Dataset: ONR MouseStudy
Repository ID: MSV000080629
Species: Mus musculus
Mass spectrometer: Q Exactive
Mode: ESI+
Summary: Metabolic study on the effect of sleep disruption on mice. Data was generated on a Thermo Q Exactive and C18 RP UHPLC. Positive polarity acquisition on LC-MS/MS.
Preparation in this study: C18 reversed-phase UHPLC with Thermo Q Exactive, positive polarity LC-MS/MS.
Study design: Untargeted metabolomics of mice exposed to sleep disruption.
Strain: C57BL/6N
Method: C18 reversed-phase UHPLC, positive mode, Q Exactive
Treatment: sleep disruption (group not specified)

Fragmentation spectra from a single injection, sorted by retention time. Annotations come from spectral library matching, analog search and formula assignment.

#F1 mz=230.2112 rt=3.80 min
strong (>30%): 69.0702 [C5H9+] 81.0700 [C6H9+] 83.0856 [C6H11+] 95.0855 [C7H11+] 97.1012 [C7H13+] 107.0855 [C8H11+] 121.1011 135.1167 [C10H15+] 177.1637 [C13H21+] 195.1742 [C13H23O+]
Assignment: The ion is C13H28NO2+. Class: Fatty Acyls. (p = 0.99)

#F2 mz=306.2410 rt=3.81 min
strong (>30%): 306.2420 [C19H32NO2+ precursor]
medium (5-30%): 80.0496 [C5H6N+]
weak (<5%): 69.0703 [C5H9+] 81.0700 [C6H9+] 83.0858 [C6H11+] 93.0699 [C7H9+] 95.0855 [C7H11+] 109.1011 [C8H13+] 147.0441 [C9H7O2+] 180.1019 [C10H14NO2+]
Assignment: The ion is C19H32NO2+. (p = 0.98)

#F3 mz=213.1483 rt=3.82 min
strong (>30%): 67.0545 [C5H7+] 69.0702 [C5H9+] 81.0700 [C6H9+] 83.0856 [C6H11+] 93.0699 [C7H9+] 95.0854 [C7H11+] 107.0855 [C8H11+] 121.1011 149.1324 [C11H17+]
medium (5-30%): 135.1167 [C10H15+]
Assignment: The ion is C12H21O3+. (p = 1.00)

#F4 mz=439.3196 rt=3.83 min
strong (>30%): 145.0284 [C9H5O2+] 177.0545 [C10H9O3+]
medium (5-30%): 95.0855 [C7H11+] 119.0855 [C9H11+] 121.1011 145.1011 [C11H13+] 159.1169 [C12H15+] 173.1325 [C13H17+] 175.1481 [C13H19+] 187.1481 [C14H19+]
Assignment: Ion formula probably C29H43O3+. Another ion of the same compound would help confirm this. (p = 0.84)

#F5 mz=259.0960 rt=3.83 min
strong (>30%): 121.0647 [C8H9O+ (piece *C(C)c1ccc(O)cc1)] 149.0596 [C9H9O2+ (piece *C(=O)C(C)c1ccc(O)cc1)]
medium (5-30%): 137.0596 [C8H9O2+] 150.0630 165.0546 [C9H9O3+ (piece *C(C)C(=O)c1ccc(O)cc1O)] 213.0908 [C14H13O2+] 259.0960 [C15H15O4+ precursor]
weak (<5%): 119.0491 [C8H7O+] 122.0680 241.0858
Assignment: O-Desmethylangolensin, CC(C(=O)c1ccc(O)cc1O)c1ccc(O)cc1; C15H14O4, [M+H]+. No standard was run. Class: Stilbenes. (p = 0.97).
Chance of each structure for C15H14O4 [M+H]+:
O-Desmethylangolensin, CC(C(=O)c1ccc(O)cc1O)c1ccc(O)cc1, p=97%
something else, p=3%

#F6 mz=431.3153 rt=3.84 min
strong (>30%): 413.3048 [C27H41O3+] 414.3079
medium (5-30%): 81.0700 [C6H9+] 95.0854 [C7H11+] 107.0854 [C8H11+] 145.1010 [C11H13+] 147.1167 [C11H15+] 159.1167 [C12H15+] 213.1636 [C16H21+] 227.1793 [C17H23+]
Assignment: The ion is C27H43O4+. Class: Steroids and steroid derivatives. (p = 1.00)

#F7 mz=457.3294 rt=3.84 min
strong (>30%): 81.0700 [C6H9+] 85.0285 [C4H5O2+] 95.0855 [C7H11+] 107.0854 [C8H11+] 109.1012 [C8H13+] 119.0855 [C9H11+] 149.0961 [C10H13O+] 159.1168 [C12H15+] 173.1323 [C13H17+] 175.1481 [C13H19+]
Assignment: The ion is C29H45O4+. (p = 1.00)

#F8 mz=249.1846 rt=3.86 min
strong (>30%): 79.0544 [C6H7+] 93.0699 [C7H9+] 107.0855 [C8H11+] 121.1011 135.1167 [C10H15+] 249.1846 [C16H25O2+ precursor]
medium (5-30%): 67.0546 [C5H7+] 81.0700 [C6H9+] 95.0856 [C7H11+] 133.1012 [C10H13+]
Assignment: The ion is C16H25O2+. (p = 1.00)

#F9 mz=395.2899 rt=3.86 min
strong (>30%): 70.0654 [C4H8N+] 87.0917 [C4H11N2+] 359.2693 [C22H35N2O2+] 377.2797 [C22H37N2O3+]
medium (5-30%): 67.0546 [C5H7+] 81.0700 [C6H9+] 88.0757 [C4H10NO+] 330.2424 [C21H32NO2+] 378.2836 395.2905 [C22H39N2O4+ precursor]
Assignment: C22H39N2O4+; most likely C22H38N2O4 as [M+H]+. No structure assigned. (p = 0.84)

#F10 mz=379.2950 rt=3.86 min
strong (>30%): 72.0811 [C4H10N+] 379.2952 [C22H39N2O3+ precursor]
medium (5-30%): 67.0546 [C5H7+] 70.0655 [C4H8N+] 81.0700 [C6H9+] 95.0855 [C7H11+] 109.1011 [C8H13+] 344.2587 [C22H34NO2+] 361.2850 [C22H37N2O2+] 362.2666
Assignment: The ion is C22H39N2O3+. (p = 0.98)

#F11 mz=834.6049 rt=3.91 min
strong (>30%): 355.2632 [C24H35O2+] 373.2737 [C24H37O3+]
medium (5-30%): 159.1171 [C12H15+] 161.1326 [C12H17+] 337.2520 [C24H33O+] 356.2663 374.2769 391.2836 [C24H39O4+] 426.3208 [C24H44NO5+] 427.2449
Assignment: The ion is C48H84NO10+. (p = 0.95)

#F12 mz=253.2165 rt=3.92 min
strong (>30%): 69.0702 [C5H9+] 81.0700 [C6H9+] 83.0856 [C6H11+] 95.0855 [C7H11+] 97.1012 [C7H13+] 109.1012 [C8H13+] 121.1011 135.1167 [C10H15+] 217.1952 [C16H25+] 235.2054 [C16H27O+]
Assignment: The ion is C16H29O2+. Class: Fatty Acyls. (p = 1.00)

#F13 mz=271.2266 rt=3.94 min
strong (>30%): 67.0545 [C5H7+] 69.0702 [C5H9+] 81.0700 [C6H9+] 83.0856 [C6H11+] 95.0855 [C7H11+] 97.1012 [C7H13+] 109.1011 [C8H13+] 121.1011 135.1167 [C10H15+] 217.1951 [C16H25+]
Assignment: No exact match. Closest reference: 16-hydroxypalmitic acid, O=C(O)CCCCCCCCCCCCCCCO ([M+H]+ 273.2424), shifted by -2.0157 (-H2). (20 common, 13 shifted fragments) So [M+H]+ of C16H30O3. Likely change: two fewer hydrogens (one more ring or double bond). The scaffold is a hypothesis.

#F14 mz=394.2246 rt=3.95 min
strong (>30%): 67.0546 [C5H7+] 81.0700 [C6H9+] 93.0698 [C7H9+] 95.0855 [C7H11+] 107.0855 [C8H11+] 109.1012 [C8H13+] 121.1012 277.2158 279.2317 359.1881 [C18H31O5S+]
Assignment: C18H36NO6S+; most likely C18H32O6S as [M+NH4]+. No structure assigned. Class: Fatty Acyls. (p = 0.90)

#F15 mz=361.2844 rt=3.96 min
strong (>30%): 72.0810 [C4H10N+] 81.0700 [C6H9+] 95.0855 [C7H11+] 344.2583 [C22H34NO2+] 361.2855 [C22H37N2O2+ precursor]
medium (5-30%): 67.0545 [C5H7+] 69.0701 [C5H9+] 109.1012 [C8H13+] 245.1897 [C17H25O+] 273.1839 [C18H25O2+]
Assignment: Ion formula probably C22H37N2O2+. (p = 0.52)

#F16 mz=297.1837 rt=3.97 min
strong (>30%): 145.1011 [C11H13+] 297.1841 [C20H25O2+ precursor]
medium (5-30%): 81.0700 [C6H9+] 93.0699 [C7H9+] 95.0855 [C7H11+] 195.1167 [C15H15+] 236.1556 [C18H20+•] 251.1792 [C19H23+] 279.2312 282.1606 [C19H22O2+•]
Assignment: The ion is C20H25O2+. Class: Prenol lipids. (p = 1.00)

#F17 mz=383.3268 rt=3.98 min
strong (>30%): 72.0810 [C4H10N+] 348.2896 [C22H38NO2+] 365.3162 [C22H41N2O2+]
medium (5-30%): 67.0546 [C5H7+] 70.0654 [C4H8N+] 81.0700 [C6H9+] 95.0855 [C7H11+] 121.1011 349.2930 366.3195
Assignment: C22H43N2O3+; most likely C22H42N2O3 as [M+H]+. No structure assigned. (p = 0.97)

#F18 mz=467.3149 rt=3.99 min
strong (>30%): 95.0855 [C7H11+] 107.0855 [C8H11+] 119.0854 [C9H11+] 145.1012 [C11H13+] 159.1168 [C12H15+] 173.1324 [C13H17+] 175.1480 [C13H19+] 187.1482 [C14H19+] 201.1636 [C15H21+] 229.1585 [C16H21O+]
Assignment: The ion is C30H43O4+. (p = 1.00)

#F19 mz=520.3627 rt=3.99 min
strong (>30%): 95.0855 [C7H11+] 119.0855 [C9H11+] 145.1011 [C11H13+] 159.1168 [C12H15+] 173.1326 [C13H17+] 175.1480 [C13H19+] 221.1537 [C14H21O2+] 229.1585 [C16H21O+] 467.3166 [C30H43O4+] 485.3278 [C30H45O5+]
Assignment: C30H50NO6+; most likely C30H46O6 as [M+NH4]+. No structure assigned. Class: Prenol lipids. (p = 0.98).
Chance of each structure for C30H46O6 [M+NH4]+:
ilexgeninA, CC1CCC2(C(=O)O)CCC3(C)C(=CCC4C5(C)CCC(O)C(C)(C(=O)O)C5CCC43C)C2C1(C)O, p=11%
1-Hydroxy-2-oxopomolic acid, CC1CCC2(C(=O)O)CCC3(C)C(=CCC4C5(C)C(O)C(=O)C(O)C(C)(C)C5CCC43C)C2C1(C)O, p=7%
something else, p=82%

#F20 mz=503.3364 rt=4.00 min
strong (>30%): 95.0855 [C7H11+] 119.0854 [C9H11+] 133.1011 [C10H13+] 145.1011 [C11H13+] 159.1169 [C12H15+] 173.1324 [C13H17+] 175.1481 [C13H19+] 187.1481 [C14H19+] 201.1636 [C15H21+] 221.1537 [C14H21O2+]
Assignment: Level 3: C30H46O6 | [M+H]+ | ilexgeninA or isomer | CC1CCC2(C(=O)O)CCC3(C)C(=CCC4C5(C)CCC(O)C(C)(C(=O)O)C5CCC43C)C2C1(C)O. (Prenol lipids)

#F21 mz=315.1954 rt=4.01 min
strong (>30%): 251.1793 [C19H23+] 269.1896 [C19H25O+]
medium (5-30%): 85.0285 [C4H5O2+] 95.0855 [C7H11+] 175.1118 [C12H15O+] 195.1167 [C15H15+] 252.1824 270.1929 297.1843 [C20H25O2+] 315.1952 [C20H27O3+ precursor]
Assignment: The ion is C20H27O3+. Class: Prenol lipids. (p = 1.00)

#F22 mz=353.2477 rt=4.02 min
strong (>30%): 235.1481 [C18H19+] 253.1584 [C18H21O+] 271.1689 [C18H23O2+] 335.2366 [C24H31O+] 353.2489 [C24H33O2+ precursor]
medium (5-30%): 143.0854 [C11H11+] 243.1379 [C16H19O2+] 245.1533 [C16H21O2+] 297.1843 [C20H25O2+] 317.2263 [C24H29+]
Assignment: The ion is C24H33O2+. Class: Steroids and steroid derivatives. (p = 0.99)

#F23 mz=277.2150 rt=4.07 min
strong (>30%): 81.0700 [C6H9+] 93.0698 [C7H9+] 95.0854 [C7H11+] 107.0855 [C8H11+] 121.1011 135.1167 [C10H15+] 277.2154 [C18H29O2+ precursor]
medium (5-30%): 67.0545 [C5H7+] 79.0543 [C6H7+] 149.1325 [C11H17+]
Assignment: The ion is C18H29O2+. Class: Fatty Acyls. (p = 1.00)

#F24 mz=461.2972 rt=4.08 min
strong (>30%): 84.0809 [C5H10N+] 130.0862 [C6H12NO2+] 274.1432 [C16H20NO3+] 337.1752 [C17H25N2O5+] 393.2382 [C21H33N2O5+]
medium (5-30%): 69.0701 [C5H9+] 95.0855 [C7H11+] 119.0854 [C9H11+] 375.2271 [C21H31N2O4+] 461.3018 [C26H41N2O5+ precursor]
Assignment: The ion is C26H41N2O5+. (p = 0.98)

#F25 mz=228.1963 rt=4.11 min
strong (>30%): 67.0546 [C5H7+] 81.0700 [C6H9+] 83.0857 [C6H11+] 95.0855 [C7H11+] 97.1012 [C7H13+] 109.1012 [C8H13+] 175.1481 [C13H19+]
medium (5-30%): 69.0702 [C5H9+] 133.1011 [C10H13+] 193.1587 [C13H21O+]
Assignment: The ion is C13H26NO2+. Class: Fatty Acyls. (p = 1.00)

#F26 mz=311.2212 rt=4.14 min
strong (>30%): 67.0546 [C5H7+] 81.0701 [C6H9+] 93.0700 [C7H9+] 95.0856 [C7H11+] 107.0854 [C8H11+] 109.1012 [C8H13+] 119.0856 [C9H11+] 121.1012 275.2002 [C18H27O2+] 293.2106 [C18H29O3+]
Assignment: The ion is C18H31O4+. (p = 1.00)

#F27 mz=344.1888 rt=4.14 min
strong (>30%): 155.1430 [C10H19O+] 222.1853 [C14H24NO+] 223.1689 [C14H23O2+] 239.1463 [C14H23OS+] 344.1890 [C17H30NO4S+ precursor]
medium (5-30%): 71.0858 [C5H11+] 81.0700 [C6H9+] 88.0393 [C3H6NO2+] 95.0855 [C7H11+] 240.1956 [C14H26NO2+]
Assignment: C17H30NO4S+; most likely C17H29NO4S as [M+H]+. No structure assigned. Class: Carboxylic acids and derivatives. (p = 0.78)

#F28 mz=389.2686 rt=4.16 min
strong (>30%): 197.1323 [C15H17+] 335.2364 [C24H31O+] 353.2474 [C24H33O2+] 354.2506 371.2580 [C24H35O3+]
medium (5-30%): 95.0855 [C7H11+] 145.1011 [C11H13+] 147.1167 [C11H15+] 159.1168 [C12H15+] 372.2612
Assignment: The ion is C24H37O4+. Class: Steroids and steroid derivatives. (p = 1.00)

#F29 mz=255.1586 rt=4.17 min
strong (>30%): 195.1378 [C12H19O2+]
medium (5-30%): 57.0703 [C4H9+] 109.1012 [C8H13+] 137.0960 [C9H13O+] 139.0752 [C8H11O2+] 149.1325 [C11H17+] 151.1481 [C11H19+] 167.1430 [C11H19O+] 196.1412 255.1586 [C14H23O4+ precursor]
Assignment: The ion is C14H23O4+. (p = 0.99)

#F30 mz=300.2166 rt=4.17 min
strong (>30%): 81.0700 [C6H9+] 93.0698 [C7H9+] 95.0855 [C7H11+] 107.0855 [C8H11+] 121.1012 163.1481 [C12H19+] 283.1715
medium (5-30%): 67.0545 [C5H7+] 79.0544 [C6H7+] 109.1012 [C8H13+]
Assignment: C16H30NO4+; most likely C16H26O4 as [M+NH4]+. No structure assigned. (p = 0.99)
